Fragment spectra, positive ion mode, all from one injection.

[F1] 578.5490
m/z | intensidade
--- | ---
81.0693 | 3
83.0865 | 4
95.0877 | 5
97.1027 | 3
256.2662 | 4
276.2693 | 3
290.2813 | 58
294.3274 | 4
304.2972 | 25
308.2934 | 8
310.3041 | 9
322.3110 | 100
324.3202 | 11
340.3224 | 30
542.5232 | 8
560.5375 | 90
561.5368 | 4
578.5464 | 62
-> Peaks explained: 560.5375 C37H70NO2+, 340.3224 C21H42NO2+, 322.3110 C21H40NO+, 308.2934 C20H38NO+, 304.2972 C21H38N+, 95.0877 C7H11+. C37H72NO3+; most likely C37H71NO3 as [M+H]+. No structure assigned. Estimated probability 0.94. Retention 11.7 min.

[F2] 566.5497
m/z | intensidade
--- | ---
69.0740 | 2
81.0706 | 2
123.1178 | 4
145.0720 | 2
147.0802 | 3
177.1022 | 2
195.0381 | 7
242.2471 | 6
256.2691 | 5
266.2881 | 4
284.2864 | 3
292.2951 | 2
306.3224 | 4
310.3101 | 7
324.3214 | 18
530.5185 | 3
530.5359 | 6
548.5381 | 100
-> Neutral losses: H2O (water) to 548.5381. Level 3: C36H71NO3 | [M+H]+ | Cer 36:1;O2 or isomer. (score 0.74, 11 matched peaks). Retention 11.5 min.

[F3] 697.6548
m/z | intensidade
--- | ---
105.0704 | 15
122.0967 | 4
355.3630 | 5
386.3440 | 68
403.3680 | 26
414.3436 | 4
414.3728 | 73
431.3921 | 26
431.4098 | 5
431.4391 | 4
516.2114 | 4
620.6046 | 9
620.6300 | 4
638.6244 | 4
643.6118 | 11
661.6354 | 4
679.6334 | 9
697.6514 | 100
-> Unknown. Retention 13.1 min.

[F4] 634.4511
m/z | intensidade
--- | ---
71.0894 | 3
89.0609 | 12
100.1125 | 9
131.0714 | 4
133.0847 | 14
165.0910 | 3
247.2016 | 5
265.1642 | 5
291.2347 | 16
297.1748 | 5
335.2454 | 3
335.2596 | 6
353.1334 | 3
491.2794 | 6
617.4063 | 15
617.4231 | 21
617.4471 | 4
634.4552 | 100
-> Peaks explained: 617.4231 C33H61O10+, 335.2596 C21H35O3+, 291.2347 C19H31O2+, 265.1642 C12H25O6+, 133.0847 C6H13O3+, 89.0609 C4H9O2+. Composition C33H64NO10+; not identified further. Estimated probability 0.97. Retention 13.8 min.

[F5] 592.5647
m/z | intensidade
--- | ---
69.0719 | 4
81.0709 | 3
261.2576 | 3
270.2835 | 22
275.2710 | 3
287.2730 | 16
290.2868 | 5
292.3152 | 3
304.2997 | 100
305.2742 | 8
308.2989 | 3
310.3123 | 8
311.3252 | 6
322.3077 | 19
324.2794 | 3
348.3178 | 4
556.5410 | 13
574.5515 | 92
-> Peaks explained: 574.5515 C38H72NO2+, 322.3077 C21H40NO+, 304.2997 C21H38N+, 287.2730 C21H35+. Composition C38H74NO3+; not identified further. Estimated probability 0.99. Retention 11.9 min.

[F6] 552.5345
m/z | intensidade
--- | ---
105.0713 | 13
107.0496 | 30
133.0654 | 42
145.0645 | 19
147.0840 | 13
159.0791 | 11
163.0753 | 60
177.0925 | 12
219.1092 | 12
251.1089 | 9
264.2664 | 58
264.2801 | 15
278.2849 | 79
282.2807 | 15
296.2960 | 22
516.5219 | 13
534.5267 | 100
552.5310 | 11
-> Fragments: 534.5267 C35H68NO2+, 278.2849 C19H36N+. Level 3: Cer 35:1;O2 | C35H69NO3 | [M+H]+. Retention 11.5 min.

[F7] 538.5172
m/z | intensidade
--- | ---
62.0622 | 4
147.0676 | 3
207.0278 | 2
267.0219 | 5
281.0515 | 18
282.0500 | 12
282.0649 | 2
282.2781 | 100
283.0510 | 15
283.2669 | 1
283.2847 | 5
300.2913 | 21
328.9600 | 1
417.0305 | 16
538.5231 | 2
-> C34H68NO3+; most likely C34H67NO3 as [M+H]+. No structure assigned. Class: Fatty Acyls. Estimated probability 0.90. Retention 11.7 min.
Candidates for C34H67NO3 [M+H]+, with the chance of each: 2-(hexadecanoylamino)ethyl hexadecanoate, CCCCCCCCCCCCCCCC(=O)NCCOC(=O)CCCCCCCCCCCCCCC (0.28) | N-hexadecanoyl-N-(2-hydroxyethyl)hexadecanamide, CCCCCCCCCCCCCCCC(=O)N(CCO)C(=O)CCCCCCCCCCCCCCC (0.18) | 2-(2-heptylnonanoylamino)ethyl 2-hexyldecanoate, CCCCCCCCC(CCCCCC)C(=O)OCCNC(=O)C(CCCCCCC)CCCCCCC (0.04) | something else (0.50)

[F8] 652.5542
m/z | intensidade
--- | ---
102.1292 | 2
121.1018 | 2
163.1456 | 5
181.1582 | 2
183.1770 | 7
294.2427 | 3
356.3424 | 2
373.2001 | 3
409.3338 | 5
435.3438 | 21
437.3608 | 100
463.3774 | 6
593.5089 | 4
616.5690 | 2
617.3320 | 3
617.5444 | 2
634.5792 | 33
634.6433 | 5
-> Fragments: 437.3608 C27H49O4+, 435.3438 C27H47O4+, 183.1770 C12H23O+. [M+NH4]+ of TG 36:2, C39H70O6 (rule-based lipid annotation). Retention 11.5 min.

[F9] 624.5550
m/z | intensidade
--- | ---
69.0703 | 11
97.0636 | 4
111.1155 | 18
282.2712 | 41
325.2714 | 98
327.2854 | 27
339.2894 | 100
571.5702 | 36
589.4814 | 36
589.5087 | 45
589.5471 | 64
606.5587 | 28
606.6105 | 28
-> Composition C38H74NO5+; not identified further. Estimated probability 0.99. Retention 11.7 min.

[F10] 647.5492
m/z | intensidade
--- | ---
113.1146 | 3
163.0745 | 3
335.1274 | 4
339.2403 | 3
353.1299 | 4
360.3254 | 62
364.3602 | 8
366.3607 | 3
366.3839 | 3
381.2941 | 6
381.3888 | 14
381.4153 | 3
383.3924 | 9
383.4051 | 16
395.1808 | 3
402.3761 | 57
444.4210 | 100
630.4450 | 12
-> No confident match or formula. Retention 12.2 min.

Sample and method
Acquired on: TripleTOF 5600
Run type: pooled QC
Method: positive mode, TripleTOF 5600
Data set: Nitrogen deposition soil samples
